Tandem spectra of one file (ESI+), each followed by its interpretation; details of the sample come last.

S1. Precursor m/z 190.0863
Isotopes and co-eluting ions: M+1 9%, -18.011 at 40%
105.9634:15, 117.0702:7, 118.0655:18 <C8H8N+ loss of C3H4O2>, 130.0654:100 <C9H8N+ loss of C2H4O2>, 132.0811:4 <C9H10N+ loss of C2H2O2>, 143.0732:9, 144.0809:76 <C10H10N+ loss of CH2O2>, 170.9759:4
172.0759:5 <C11H10NO+ loss of H2O>
Assignment: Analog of 2-hydroxy-3-(1H-indol-3-yl)butanoic acid (CC(c1c[nH]c2ccccc12)C(O)C(=O)O); mass difference -30.0106, -CH2O. So [M+H]+ of C11H11NO2. Treat the relationship as a lead only. Observed at 6.9 min. Collision energy 55.

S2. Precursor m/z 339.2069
70.0659:6 <C4H8N+>, 84.0815:8 <C5H10N+>, 86.0971:13 <C5H12N+>, 91.0548:5 <C7H7+>, 120.0812:9 <C8H10N+>, 130.0653:10 <C9H8N+>, 146.0966:4 <C10H12N+ loss of C11H15NO2>, 178.0779:100 <C14H10+•>
179.0867:16 <C14H11+ loss of C7H16N2O2>, 183.0232:7, 193.1014:55 <C15H13+ loss of C6H14N2O2>, 194.1048:5, 255.0596:6, 304.8668:8, 304.8846:4
Assignment: Ion formula C21H27N2O2+; adduct and structure open. Observed at 6.2 min. Collision energy 55.

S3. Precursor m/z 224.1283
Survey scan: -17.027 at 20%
56.9656:18, 79.0550:38 <C6H7+ loss of C6H11NO3>, 84.9604:20, 91.0548:53 <C7H7+ loss of C5H11NO3>, 93.0705:100 <C7H9+ loss of C5H9NO3>, 95.0498:16 <C6H7O+ loss of C6H11NO2>, 103.0551:12 <C8H7+ loss of C4H11NO3>, 119.0495:14 <C8H7O+ loss of C4H11NO2>
121.0649:27 <C8H9O+ loss of C4H9NO2>, 154.9075:23, 165.0549:17 <C9H9O3+ loss of C3H9N>, 172.0063:12, 179.0856:12, 181.0648:15, 182.9022:40, 202.9393:12
202.9507:32, 208.0376:12
Assignment: Ion formula C12H18NO3+; adduct and structure open. Observed at 6.4 min. Collision energy 55.

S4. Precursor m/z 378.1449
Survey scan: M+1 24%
110.0717:11 <C5H8N3+>, 178.0779:56 <C14H10+•>, 179.0857:100 <C14H11+ loss of C7H9N3O4>, 180.0891:6
Assignment: Likely formula C21H19N3O4 ([M+H]+, ion C21H20N3O4+). Observed at 6.2 min. Collision energy 55.
Structure candidates for C21H19N3O4 [M+H]+, most likely first: O=C(NC(Cc1cnc[nH]1)C(=O)O)OCC1c2ccccc2-c2ccccc21, p=0.55; NC(Cc1cnc[nH]1)(C(=O)O)C(=O)OCC1c2ccccc2-c2ccccc21, p=0.04; O=C(NC(Cc1ccn[nH]1)C(=O)O)OCC1c2ccccc2-c2ccccc21, p=0.04; O=C(NC(Cn1cccn1)C(=O)O)OCC1c2ccccc2-c2ccccc21, p=0.03; none of these, p=0.34

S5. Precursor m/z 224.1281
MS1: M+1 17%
53.0394:6 <C4H5+ loss of C8H13NO3>, 56.9656:11, 58.0659:8 <C3H8N+ loss of C9H10O3>, 79.0548:23 <C6H7+ loss of C6H11NO3>, 84.9603:23, 91.0548:42 <C7H7+ loss of C5H11NO3>, 93.0705:100 <C7H9+ loss of C5H9NO3>, 95.0496:20 <C6H7O+ loss of C6H11NO2>
102.9486:6, 119.0494:14 <C8H7O+ loss of C4H11NO2>, 121.0651:21 <C8H9O+ loss of C4H9NO2>, 154.9077:15, 155.9747:9, 165.0549:19 <C9H9O3+ loss of C3H9N>, 171.1943:6, 178.0779:15
179.0856:8, 182.9026:21
Assignment: Ion formula C12H18NO3+; adduct and structure open. Observed at 6.6 min. Collision energy 55.
Structure candidates for C12H18NO3 [M]+, most likely first: tyrosine betaine, C[N+](C)(C)C(Cc1ccc(O)cc1)C(=O)O, p=0.10; C[N+](C)(C)CC(OC(=O)O)c1ccccc1 (in silico), p=0.05; none of these, p=0.85

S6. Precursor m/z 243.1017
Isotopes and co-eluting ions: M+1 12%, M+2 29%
79.0549:7 <C6H7+ loss of C9H8O3>, 95.0498:6 <C6H7O+ loss of C9H8O2>, 103.0547:5 <C8H7+ loss of C7H8O3>, 105.0703:66 <C8H9+ loss of C7H6O3>, 107.0496:47 <C7H7O+ loss of C8H8O2>, 123.0443:55 <C7H7O2+ loss of C8H8O>, 133.0650:100 <C9H9O+ loss of C6H6O2>, 219.0471:7
220.0550:25
Assignment: Likely formula C15H14O3 ([M+H]+, ion C15H15O3+). Class: Isoflavonoids. Observed at 6.7 min. Collision energy 55.
Structure candidates for C15H14O3 [M+H]+, most likely first: Equol, Oc1ccc(C2COc3cc(O)ccc3C2)cc1, p=0.30; 3-(3-hydroxyphenyl)-3,4-dihydro-2H-1-benzopyran-7-ol, Oc1cccc(C2COc3cc(O)ccc3C2)c1, p=0.04; none of these, p=0.66

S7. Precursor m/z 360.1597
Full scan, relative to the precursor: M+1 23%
70.0658:9 <C4H8N+>, 91.0548:6 <C7H7+>, 121.0652:14 <C8H9O+>, 130.0651:4 <C9H8N+>, 178.0780:42 <C14H10+•>, 179.0859:100 <C14H11+ loss of C9H11NO3>, 180.0892:6, 304.8641:4
Assignment: Ion formula C23H22NO3+; adduct and structure open. Observed at 6.5 min. Collision energy 55.

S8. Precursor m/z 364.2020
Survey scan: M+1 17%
84.0815:7 <C5H10N+>, 98.0970:15 <C6H12N+>, 178.0779:27 <C14H10+•>, 179.0858:100 <C14H11+ loss of C8H15N3O2>, 180.0892:7
Assignment: Tentative composition C22H26N3O2+. Observed at 6.6 min. Collision energy 55.

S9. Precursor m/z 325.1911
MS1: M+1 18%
86.0970:12 <C5H12N+>, 178.0779:33 <C14H10+•>, 179.0857:100 <C14H11+ loss of C6H14N2O2>, 180.0891:8
Assignment: Ion formula C20H25N2O2+; adduct and structure open. Class: Fluorenes. Observed at 6.6 min. Collision energy 55.

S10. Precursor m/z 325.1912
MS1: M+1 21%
86.0971:11 <C5H12N+>, 178.0779:32 <C14H10+•>, 179.0857:100 <C14H11+ loss of C6H14N2O2>, 180.0891:7
Assignment: Ion formula C20H25N2O2+; adduct and structure open. Class: Fluorenes. Observed at 6.5 min. Collision energy 55.

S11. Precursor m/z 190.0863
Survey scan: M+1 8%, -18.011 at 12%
55.0187:9 <C3H3O+ loss of C8H9NO>, 103.0547:4 <C8H7+ loss of C3H5NO2>, 105.0703:7 <C8H9+ loss of C3H3NO2>, 105.9634:24, 118.0655:4 <C8H8N+ loss of C3H4O2>, 120.0811:13 <C8H10N+ loss of C3H2O2>, 130.0654:100 <C9H8N+ loss of C2H4O2>, 131.0688:4
144.0810:11 <C10H10N+ loss of CH2O2>, 152.9652:8, 170.9755:7, 172.0762:5 <C11H10NO+ loss of H2O>
Assignment: Likely formula C11H11NO2 ([M+H]+, ion C11H12NO2+). Observed at 6.2 min. Collision energy 55.
Structure candidates for C11H11NO2 [M+H]+, most likely first: 2-hydroxy-3-(1H-indol-3-yl)propanal, O=CC(O)Cc1c[nH]c2ccccc12, p=0.12; none of these, p=0.88

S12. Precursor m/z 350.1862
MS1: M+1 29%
84.0814:22 <C5H10N+>, 130.0653:4 <C9H8N+>, 178.0779:37 <C14H10+•>, 179.0858:100 <C14H11+ loss of C7H13N3O2>, 180.0892:8
Assignment: Formula C21H23N3O2 ([M+H]+), rings plus double bonds: 12. No structure assigned. Observed at 6.3 min. Collision energy 55.

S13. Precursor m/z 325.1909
86.0970:11 <C5H12N+>, 178.0779:38 <C14H10+•>, 179.0857:100 <C14H11+ loss of C6H14N2O2>, 180.0891:7
Assignment: Ion formula C20H25N2O2+; adduct and structure open. Observed at 6.8 min. Collision energy 55.

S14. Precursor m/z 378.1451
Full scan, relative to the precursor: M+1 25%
110.0717:11 <C5H8N3+>, 178.0779:57 <C14H10+•>, 179.0858:100 <C14H11+ loss of C7H9N3O4>, 180.0892:7
Assignment: Likely formula C21H19N3O4 ([M+H]+, ion C21H20N3O4+). Observed at 6.4 min. Collision energy 55.
Structure candidates for C21H19N3O4 [M+H]+, most likely first: O=C(NC(Cc1cnc[nH]1)C(=O)O)OCC1c2ccccc2-c2ccccc21, p=0.55; NC(Cc1cnc[nH]1)(C(=O)O)C(=O)OCC1c2ccccc2-c2ccccc21, p=0.04; O=C(NC(Cc1ccn[nH]1)C(=O)O)OCC1c2ccccc2-c2ccccc21, p=0.04; O=C(NC(Cn1cccn1)C(=O)O)OCC1c2ccccc2-c2ccccc21, p=0.03; none of these, p=0.34

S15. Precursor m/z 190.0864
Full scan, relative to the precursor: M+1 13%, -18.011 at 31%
55.0187:5 <C3H3O+ loss of C8H9NO>, 56.9656:7, 105.9635:7, 117.0703:4 <C9H9+ loss of C2H3NO2>, 118.0655:10 <C8H8N+ loss of C3H4O2>, 130.0654:100 <C9H8N+ loss of C2H4O2>, 131.0686:5, 143.0732:6
144.0810:44 <C10H10N+ loss of CH2O2>, 172.0759:6 <C11H10NO+ loss of H2O>, 175.0211:9
Assignment: Likely formula C11H11NO2 ([M+H]+, ion C11H12NO2+). Observed at 6.5 min. Collision energy 55.
Structure candidates for C11H11NO2 [M+H]+, most likely first: 2-hydroxy-3-(1H-indol-3-yl)propanal, O=CC(O)Cc1c[nH]c2ccccc12, p=0.12; none of these, p=0.88

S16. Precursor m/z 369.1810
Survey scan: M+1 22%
84.0814:25 <C5H10N+>, 178.0779:33 <C14H10+•>, 179.0857:100 <C14H11+ loss of C7H14N2O4>, 180.0890:6
Assignment: Likely formula C21H24N2O4 ([M+H]+, ion C21H25N2O4+). Class: Fluorenes. Observed at 6.5 min. Collision energy 55.
Structure candidates for C21H24N2O4 [M+H]+, most likely first: NC(CCCCNC(=O)OCC1c2ccccc2-c2ccccc21)C(=O)O, p=0.30; Fmoc-Lys-OH, NCCCCC(NC(=O)OCC1c2ccccc2-c2ccccc21)C(=O)O, p=0.27; none of these, p=0.43

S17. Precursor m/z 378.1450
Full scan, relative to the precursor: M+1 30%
70.0658:5 <C4H8N+>, 110.0717:14 <C5H8N3+>, 130.0652:5 <C9H8N+>, 145.0496:4 <C6H9O4+>, 178.0779:56 <C14H10+•>, 179.0859:100 <C14H11+ loss of C7H9N3O4>, 180.0890:7
Assignment: Likely formula C21H19N3O4 ([M+H]+, ion C21H20N3O4+). Observed at 6.5 min. Collision energy 55.
Structure candidates for C21H19N3O4 [M+H]+, most likely first: O=C(NC(Cc1cnc[nH]1)C(=O)O)OCC1c2ccccc2-c2ccccc21, p=0.54; NC(Cc1cnc[nH]1)(C(=O)O)C(=O)OCC1c2ccccc2-c2ccccc21, p=0.04; O=C(NC(Cc1ccn[nH]1)C(=O)O)OCC1c2ccccc2-c2ccccc21, p=0.04; O=C(NC(Cn1cccn1)C(=O)O)OCC1c2ccccc2-c2ccccc21, p=0.03; none of these, p=0.35

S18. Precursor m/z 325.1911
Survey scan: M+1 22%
86.0970:12 <C5H12N+>, 178.0778:31 <C14H10+•>, 179.0856:100 <C14H11+ loss of C6H14N2O2>, 180.0890:7
Assignment: Ion formula C20H25N2O2+; adduct and structure open. Observed at 6.3 min. Collision energy 55.

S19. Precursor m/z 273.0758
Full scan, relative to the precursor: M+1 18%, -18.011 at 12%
88.0222:9, 91.0549:9 <C7H7+ loss of C8H6O5>, 95.0497:60 <C6H7O+ loss of C9H6O4>, 107.0496:35 <C7H7O+ loss of C8H6O4>, 121.0289:7 <C7H5O2+ loss of C8H8O3>, 123.0444:100 <C7H7O2+ loss of C8H6O3>, 130.0653:19, 151.0391:24 <C8H7O3+ loss of C7H6O2>
153.0183:18 <C7H5O4+ loss of C8H8O>, 154.9955:4, 166.9956:10, 173.0058:18, 179.0341:21 <C9H7O4+ loss of C6H6O>, 199.0757:6 <C13H11O2+ loss of C2H2O3>, 225.0549:18, 227.0703:26 <C14H11O3+ loss of CH2O2>
244.9491:4, 255.0656:9 <C15H11O4+ loss of H2O>
Assignment: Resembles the [M+H]+ spectrum of Dihydrodaidzein (O=C1c2ccc(O)cc2OCC1c1ccc(O)cc1, m/z 257.0808); the precursor differs by +O. That gives C15H12O5 ([M+H]+). Treat the relationship as a lead only. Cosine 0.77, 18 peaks. Observed at 6.3 min. Collision energy 55.

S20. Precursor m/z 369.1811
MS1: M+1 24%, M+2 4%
84.0814:24 <C5H10N+>, 178.0779:34 <C14H10+•>, 179.0857:100 <C14H11+ loss of C7H14N2O4>, 180.0891:7
Assignment: Likely formula C21H24N2O4 ([M+H]+, ion C21H25N2O4+). Class: Fluorenes. Observed at 6.3 min. Collision energy 55.
Structure candidates for C21H24N2O4 [M+H]+, most likely first: NC(CCCCNC(=O)OCC1c2ccccc2-c2ccccc21)C(=O)O, p=0.30; Fmoc-Lys-OH, NCCCCC(NC(=O)OCC1c2ccccc2-c2ccccc21)C(=O)O, p=0.27; none of these, p=0.43

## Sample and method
Sample origin: Bacteroides thetaiotaomicron
Acquired on: Thermo Q-Exactive HF
Sample metadata: treatment: 13C-labelled inulin tracer; material: microbial cells; time: 24 h; strain: ATCC 29148; method: Fmoc-derivatization-LC-HRMS
Dataset: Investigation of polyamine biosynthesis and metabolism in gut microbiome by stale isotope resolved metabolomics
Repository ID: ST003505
